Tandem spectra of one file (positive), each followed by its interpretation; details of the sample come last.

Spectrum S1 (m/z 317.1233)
[152.047,0.20] C8H8O3+•
[166.062,0.21] C9H10O3+•
[167.070,0.34] C9H11O3+
[178.062,0.59] C10H10O3+•
[179.032,0.40]
[182.057,1.00] C9H10O4+•
[192.078,0.23] C11H12O3+•
[194.058,0.67] C10H10O4+•
[197.081,0.52] C10H13O4+
[209.080,0.26] C11H13O4+
Interpretation: Ion C14H21O8+, likely [M+H]+ of C14H20O8; structure open. Retention 2.3 min.

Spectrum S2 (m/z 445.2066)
[147.079,0.14] C10H11O+
[159.116,0.14] C12H15+
[175.075,0.21] C11H11O2+
[187.112,0.20] C13H15O+
[193.086,0.44] C11H13O3+
[199.111,0.14] C14H15O+
[211.112,0.14] C15H15O+
[247.133,0.24] C15H19O3+
[265.143,1.00] C15H21O4+
[266.147,0.14]
Interpretation: C21H32O10, [M+H]+, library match (level 2). SMILES CC(C=CC1(O)C2(C)COC1(C)CC(OC1OC(CO)C(O)C(O)C1O)C2)=CC(=O)O No standard was run, so an isomer is possible. Compound class: Lipids and lipid-like molecules > Prenol lipids. Retention 2.5 min.

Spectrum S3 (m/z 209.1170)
[77.037,0.12]
[82.070,0.09]
[102.049,0.10]
[105.033,1.00] C7H5O+
[106.034,0.10]
[107.086,0.19] C8H11+
[137.061,0.12]
[147.014,0.10]
[149.022,0.20]
[149.061,0.51]
Interpretation: Ion C12H17O3+, likely [M+H]+ of C12H16O3; structure open. Class: Benzene and substituted derivatives. Retention 3.2 min.
Structure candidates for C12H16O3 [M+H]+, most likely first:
2-propoxyethyl benzoate, CCCOCCOC(=O)c1ccccc1: 0.39
2-propan-2-yloxyethyl benzoate, CC(C)OCCOC(=O)c1ccccc1: 0.08
something else: 0.53

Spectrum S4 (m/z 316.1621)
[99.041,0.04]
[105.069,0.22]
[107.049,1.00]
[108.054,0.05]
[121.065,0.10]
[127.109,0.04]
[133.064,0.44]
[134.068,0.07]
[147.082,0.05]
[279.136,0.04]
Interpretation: Not annotated. Retention 3.2 min.

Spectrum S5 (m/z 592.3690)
[125.096,0.38] C8H13O+
[171.102,0.40] C9H15O3+
[189.112,0.75] C9H17O4+
[227.128,1.00] C12H19O4+
[245.139,0.40] C12H21O5+
[369.227,0.41] C20H33O6+
[387.238,0.61] C20H35O7+
[415.233,0.26] C21H35O8+
[539.320,0.28] C29H47O9+ (2 H2O + NH3 lost)
[557.334,0.25] C29H49O10+ (H2O + NH3 lost)
Interpretation: Ion C29H54NO11+, likely [M+NH4]+ of C29H50O11; structure open. Retention 5.1 min.

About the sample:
Sample origin: Homo sapiens
MS platform: maXis
Preparation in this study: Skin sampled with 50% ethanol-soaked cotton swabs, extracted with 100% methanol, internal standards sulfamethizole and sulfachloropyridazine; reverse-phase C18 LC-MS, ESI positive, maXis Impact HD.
Sample metadata: material: face skin swab; extract: methanol 100%; treatment: immunosuppressant therapy after organ transplant; clinical group: transplant recipients, chronic illness; time: lab visit; side: Right; method: reverse phase C18, ESI positive, maXis Impact HD
Data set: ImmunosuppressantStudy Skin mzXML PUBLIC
